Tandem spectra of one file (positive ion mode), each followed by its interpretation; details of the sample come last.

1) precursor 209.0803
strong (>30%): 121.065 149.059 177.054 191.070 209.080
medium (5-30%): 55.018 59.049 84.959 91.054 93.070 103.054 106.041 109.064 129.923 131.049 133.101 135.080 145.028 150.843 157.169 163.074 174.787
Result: Ion formula C11H13O4+; adduct and structure open. Class: Phenols. Retention time: 9.9 min.
Assigned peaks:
  55.018 C3H3O+
  59.049 C3H7O+
  91.054 C7H7+
  93.070 C7H9+
  103.054 C8H7+
  106.041 C7H6O+•
  109.064 C7H9O+
  121.065 C8H9O+ (loss of C3H4O3)
  131.049 C9H7O+ (loss of C2H6O3)
  135.080 C9H11O+ (loss of C2H2O3)
  145.028 C9H5O2+ (loss of C2H8O2)
  149.059 C9H9O2+ (loss of C2H4O2)
  177.054 C10H9O3+ (loss of CH4O)
  191.070 C11H11O3+ (loss of H2O)
  209.080 C11H13O4+ precursor

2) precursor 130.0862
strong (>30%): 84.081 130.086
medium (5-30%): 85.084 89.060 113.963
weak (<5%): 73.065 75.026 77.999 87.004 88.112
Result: Likely formula C6H11NO2 ([M+H]+, ion C6H12NO2+). Retention time: 9.8 min.
Structure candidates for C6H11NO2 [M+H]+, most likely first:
  Pipecolic acid, O=C(O)C1CCCCN1 (11%)
  cycloleucine, NC1(C(=O)O)CCCC1 (4%)
  something else (85%)
Assigned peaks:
  84.081 C5H10N+ (loss of CH2O2)
  89.060 C4H9O2+ (loss of C2H3N)
  130.086 C6H12NO2+ precursor

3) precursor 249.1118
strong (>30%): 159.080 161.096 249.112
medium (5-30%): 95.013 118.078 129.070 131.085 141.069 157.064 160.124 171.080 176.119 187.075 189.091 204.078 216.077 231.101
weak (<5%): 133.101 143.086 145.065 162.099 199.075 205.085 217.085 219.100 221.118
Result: Ion formula C14H17O4+; adduct and structure open. Retention time: 9.8 min.
Assigned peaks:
  95.013 C5H3O2+
  118.078 C9H10+•
  129.070 C10H9+
  131.085 C10H11+
  141.069 C11H9+
  145.065 C10H9O+
  157.064 C11H9O+ (loss of C3H8O3)
  159.080 C11H11O+ (loss of C3H6O3)
  161.096 C11H13O+ (loss of C3H4O3)
  171.080 C12H11O+ (loss of C2H6O3)
  187.075 C12H11O2+ (loss of C2H6O2)
  189.091 C12H13O2+ (loss of C2H4O2)
  204.078 C12H12O3+•
  231.101 C14H15O3+ (loss of H2O)
  249.112 C14H17O4+ precursor

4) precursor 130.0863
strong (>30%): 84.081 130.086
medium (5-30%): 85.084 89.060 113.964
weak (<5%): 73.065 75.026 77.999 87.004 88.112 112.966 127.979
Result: Likely formula C6H11NO2 ([M+H]+, ion C6H12NO2+). Retention time: 10.0 min.
Structure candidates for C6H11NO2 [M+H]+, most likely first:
  Pipecolic acid, O=C(O)C1CCCCN1 (11%)
  cycloleucine, NC1(C(=O)O)CCCC1 (4%)
  something else (85%)
Assigned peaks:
  84.081 C5H10N+ (loss of CH2O2)
  89.060 C4H9O2+ (loss of C2H3N)
  130.086 C6H12NO2+ precursor

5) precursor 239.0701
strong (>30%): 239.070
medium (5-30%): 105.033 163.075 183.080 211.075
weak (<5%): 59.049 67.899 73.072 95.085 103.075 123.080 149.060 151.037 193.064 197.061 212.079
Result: Ion formula C15H11O3+; adduct and structure open. Retention time: 9.9 min.
Assigned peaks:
  105.033 C7H5O+
  183.080 C13H11O+ (loss of C2O2)
  193.064 C14H9O+ (loss of CH2O2)
  211.075 C14H11O2+ (loss of CO)
  239.070 C15H11O3+ precursor

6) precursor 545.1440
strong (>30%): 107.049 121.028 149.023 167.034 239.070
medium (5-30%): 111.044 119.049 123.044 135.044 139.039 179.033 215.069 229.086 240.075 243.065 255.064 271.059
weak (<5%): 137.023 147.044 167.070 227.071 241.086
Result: Ion formula C30H25O10+; adduct and structure open. Retention time: 9.9 min.
Assigned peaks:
  107.049 C7H7O+
  111.044 C6H7O2+
  119.049 C8H7O+
  121.028 C7H5O2+
  123.044 C7H7O2+
  135.044 C8H7O2+
  139.039 C7H7O3+
  149.023 C8H5O3+
  167.034 C8H7O4+
  179.033 C9H7O4+
  215.069 C13H11O3+
  229.086 C14H13O3+
  239.070 C15H11O3+
  241.086 C15H13O3+
  243.065 C14H11O4+
  255.064 C15H11O4+
  271.059 C15H11O5+

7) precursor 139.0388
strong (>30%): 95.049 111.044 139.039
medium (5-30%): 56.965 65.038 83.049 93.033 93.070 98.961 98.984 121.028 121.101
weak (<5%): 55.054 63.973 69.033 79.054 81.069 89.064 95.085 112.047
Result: Ion formula C7H7O3+; adduct and structure open. Retention time: 9.9 min.
Assigned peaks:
  65.038 C5H5+ (loss of C2H2O3)
  69.033 C4H5O+ (loss of C3H2O2)
  83.049 C5H7O+ (loss of C2O2)
  93.033 C6H5O+ (loss of CH2O2)
  95.049 C6H7O+ (loss of CO2)
  111.044 C6H7O2+ (loss of CO)
  121.028 C7H5O2+ (loss of H2O)
  139.039 C7H7O3+ precursor

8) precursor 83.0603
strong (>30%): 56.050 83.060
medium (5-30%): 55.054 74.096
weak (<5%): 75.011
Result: Likely formula C4H6N2 ([M+H]+, ion C4H7N2+). Retention time: 9.9 min.
Structure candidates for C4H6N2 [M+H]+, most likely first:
  Fomepizole, Cc1cn[nH]c1 (38%)
  4-methylimidazole, Cc1cnc[nH]1 (7%)
  something else (55%)
Assigned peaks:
  56.050 C3H6N+ (loss of HCN)
  83.060 C4H7N2+ precursor

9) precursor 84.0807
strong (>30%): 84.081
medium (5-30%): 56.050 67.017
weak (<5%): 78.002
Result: Likely formula C5H9N ([M+H]+, ion C5H10N+). Retention time: 9.9 min.
Structure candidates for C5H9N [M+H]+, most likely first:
  Pentanenitrile, CCCCC#N (13%)
  2-Methylbutyronitrile, CCC(C)C#N (9%)
  1-methyl-1-azaspiro[2.2]pentane, CN1CC12CC2 (3%)
  something else (75%)
Assigned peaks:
  56.050 C3H6N+ (loss of C2H4)
  84.081 C5H10N+ precursor

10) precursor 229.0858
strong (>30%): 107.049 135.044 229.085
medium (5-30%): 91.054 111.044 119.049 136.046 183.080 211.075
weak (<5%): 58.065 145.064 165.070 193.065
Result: Ion formula C14H13O3+; adduct and structure open. Class: Stilbenes. Retention time: 9.8 min.
Assigned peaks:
  91.054 C7H7+
  107.049 C7H7O+
  111.044 C6H7O2+
  119.049 C8H7O+
  135.044 C8H7O2+ (loss of C6H6O)
  165.070 C13H9+ (loss of CH2O2 + H2O)
  183.080 C13H11O+ (loss of CH2O2)
  211.075 C14H11O2+ (loss of H2O)
  229.085 C14H13O3+ precursor

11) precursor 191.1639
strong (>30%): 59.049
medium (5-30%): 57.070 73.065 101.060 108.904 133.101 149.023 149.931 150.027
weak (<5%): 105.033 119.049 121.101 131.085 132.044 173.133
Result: Likely formula C10H22O3 ([M+H]+, ion C10H23O3+). Class: Organooxygen compounds. Retention time: 9.9 min.
Structure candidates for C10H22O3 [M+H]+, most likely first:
  1-(1-butoxypropan-2-yloxy)propan-2-ol, CCCCOCC(C)OCC(C)O (17%)
  3-(3-butoxypropoxy)propan-1-ol, CCCCOCCCOCCCO (in silico) (3%)
  something else (80%)
Assigned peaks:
  57.070 C4H9+
  59.049 C3H7O+
  73.065 C4H9O+
  101.060 C5H9O2+ (loss of C5H14O)

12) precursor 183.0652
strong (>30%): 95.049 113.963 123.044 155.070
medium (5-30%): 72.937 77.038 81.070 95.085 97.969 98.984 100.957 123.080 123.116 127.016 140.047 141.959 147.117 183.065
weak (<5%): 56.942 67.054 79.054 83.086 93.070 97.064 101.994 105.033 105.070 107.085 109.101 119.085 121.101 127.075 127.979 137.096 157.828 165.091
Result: Likely formula C9H10O4 ([M+H]+, ion C9H11O4+). Retention time: 9.9 min.
Structure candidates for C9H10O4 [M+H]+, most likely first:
  Syringaldehyde, COc1cc(C=O)cc(OC)c1O (19%)
  something else (81%)
Assigned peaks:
  67.054 C5H7+
  77.038 C6H5+
  81.070 C6H9+
  95.049 C6H7O+ (loss of C3H4O3)
  95.085 C7H11+ (loss of C2O4)
  123.044 C7H7O2+ (loss of C2H4O2)
  140.047 C7H8O3+•
  155.070 C8H11O3+ (loss of CO)
  183.065 C9H11O4+ precursor

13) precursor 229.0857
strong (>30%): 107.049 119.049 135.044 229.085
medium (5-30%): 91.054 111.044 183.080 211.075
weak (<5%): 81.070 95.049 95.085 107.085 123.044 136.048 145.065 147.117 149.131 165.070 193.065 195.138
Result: Ion formula C14H13O3+; adduct and structure open. Class: Stilbenes. Retention time: 10.0 min.
Assigned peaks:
  91.054 C7H7+
  107.049 C7H7O+
  111.044 C6H7O2+
  119.049 C8H7O+
  135.044 C8H7O2+ (loss of C6H6O)
  183.080 C13H11O+ (loss of CH2O2)
  211.075 C14H11O2+ (loss of H2O)
  229.085 C14H13O3+ precursor

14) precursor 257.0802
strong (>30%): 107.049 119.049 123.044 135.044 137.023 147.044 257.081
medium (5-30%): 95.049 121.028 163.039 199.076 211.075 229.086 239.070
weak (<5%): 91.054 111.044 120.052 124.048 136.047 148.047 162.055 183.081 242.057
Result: Ion formula C15H13O4+; adduct and structure open. Possibly formed in the source. Retention time: 10.0 min.
Assigned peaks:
  95.049 C6H7O+
  107.049 C7H7O+
  119.049 C8H7O+
  121.028 C7H5O2+
  123.044 C7H7O2+
  135.044 C8H7O2+
  137.023 C7H5O3+
  147.044 C9H7O2+
  163.039 C9H7O3+ (loss of C6H6O)
  183.081 C13H11O+ (loss of C2H2O3)
  199.076 C13H11O2+ (loss of C2H2O2)
  211.075 C14H11O2+ (loss of CH2O2)
  229.086 C14H13O3+ (loss of CO)
  239.070 C15H11O3+ (loss of H2O)
  257.081 C15H13O4+ precursor

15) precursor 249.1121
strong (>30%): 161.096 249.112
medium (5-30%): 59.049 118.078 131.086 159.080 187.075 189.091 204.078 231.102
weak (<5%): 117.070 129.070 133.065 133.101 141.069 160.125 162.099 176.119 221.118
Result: Ion formula C14H17O4+; adduct and structure open. Retention time: 10.0 min.
Assigned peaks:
  59.049 C3H7O+
  118.078 C9H10+•
  131.086 C10H11+
  133.065 C9H9O+
  159.080 C11H11O+ (loss of C3H6O3)
  161.096 C11H13O+ (loss of C3H4O3)
  187.075 C12H11O2+ (loss of C2H6O2)
  189.091 C12H13O2+ (loss of C2H4O2)
  231.102 C14H15O3+ (loss of H2O)
  249.112 C14H17O4+ precursor

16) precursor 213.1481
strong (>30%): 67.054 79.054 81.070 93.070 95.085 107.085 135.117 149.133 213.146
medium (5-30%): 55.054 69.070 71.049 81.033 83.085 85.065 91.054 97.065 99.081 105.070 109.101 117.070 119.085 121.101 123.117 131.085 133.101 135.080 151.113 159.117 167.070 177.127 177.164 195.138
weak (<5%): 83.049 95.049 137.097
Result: Ion formula C12H21O3+; adduct and structure open. Retention time: 9.9 min.
Assigned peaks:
  55.054 C4H7+
  67.054 C5H7+
  69.070 C5H9+
  71.049 C4H7O+
  79.054 C6H7+
  81.033 C5H5O+
  81.070 C6H9+
  83.049 C5H7O+
  83.085 C6H11+
  85.065 C5H9O+
  91.054 C7H7+
  93.070 C7H9+
  95.049 C6H7O+
  95.085 C7H11+
  97.065 C6H9O+
  99.081 C6H11O+
  105.070 C8H9+
  107.085 C8H11+
  109.101 C8H13+
  117.070 C9H9+ (loss of C3H12O3)
  119.085 C9H11+ (loss of C3H10O3)
  121.101 C9H13+ (loss of C3H8O3)
  123.117 C9H15+ (loss of C3H6O3)
  131.085 C10H11+ (loss of C2H10O3)
  133.101 C10H13+ (loss of C2H8O3)
  135.080 C9H11O+ (loss of C3H10O2)
  135.117 C10H15+ (loss of C2H6O3)
  137.097 C9H13O+ (loss of C3H8O2)
  149.133 C11H17+ (loss of CH2O2 + H2O)
  151.113 C10H15O+ (loss of C2H6O2)
  159.117 C12H15+ (loss of 3 H2O)
  177.127 C12H17O+ (loss of 2 H2O)
  195.138 C12H19O2+ (loss of H2O)
  213.146 C12H21O3+ precursor

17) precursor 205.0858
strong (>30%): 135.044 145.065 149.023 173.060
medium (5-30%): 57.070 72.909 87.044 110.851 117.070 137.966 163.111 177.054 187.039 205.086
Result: Ion formula C12H13O3+; adduct and structure open. Retention time: 9.9 min.
Assigned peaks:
  57.070 C4H9+
  87.044 C4H7O2+
  117.070 C9H9+ (loss of C3H4O3)
  135.044 C8H7O2+ (loss of C4H6O)
  145.065 C10H9O+ (loss of C2H4O2)
  149.023 C8H5O3+ (loss of C4H8)
  173.060 C11H9O2+ (loss of CH4O)
  177.054 C10H9O3+ (loss of C2H4)
  205.086 C12H13O3+ precursor

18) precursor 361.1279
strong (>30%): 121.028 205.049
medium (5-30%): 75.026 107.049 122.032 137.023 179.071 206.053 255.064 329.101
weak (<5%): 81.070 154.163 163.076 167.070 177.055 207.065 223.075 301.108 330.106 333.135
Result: Likely formula C19H20O7 ([M+H]+, ion C19H21O7+). Retention time: 9.9 min.
Structure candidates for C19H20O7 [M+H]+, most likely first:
  COc1ccc(C2(OC)Oc3ccccc3C(=O)C2(O)OC)cc1OC (15%)
  something else (85%)
Assigned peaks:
  107.049 C7H7O+
  121.028 C7H5O2+
  137.023 C7H5O3+
  177.055 C10H9O3+
  179.071 C10H11O3+
  205.049 C11H9O4+
  207.065 C11H11O4+
  255.064 C15H11O4+
  329.101 C18H17O6+ (loss of CH4O)

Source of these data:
The study covers: Aspergillaceae sp., Meruliaceae sp.
MS platform: Q Exactive Plus
Study design: Thirty wood species were naturally inoculated, wetted and held at high humidity to study microbial growth. Ethanol swab extracts of the microbial growth (SE) and methanol/water extracts of unwetted wood shavings (WS) were analysed by LC-MS/MS to relate wood chemistry to microbial growth.
Preparation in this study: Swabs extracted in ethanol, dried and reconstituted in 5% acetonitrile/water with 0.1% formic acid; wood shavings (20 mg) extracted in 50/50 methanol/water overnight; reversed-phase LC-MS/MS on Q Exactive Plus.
Material: unwetted wood shavings
Extract: 50/50 methanol/water
Study: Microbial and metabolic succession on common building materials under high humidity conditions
Tags: metabolomics, built environment, wood
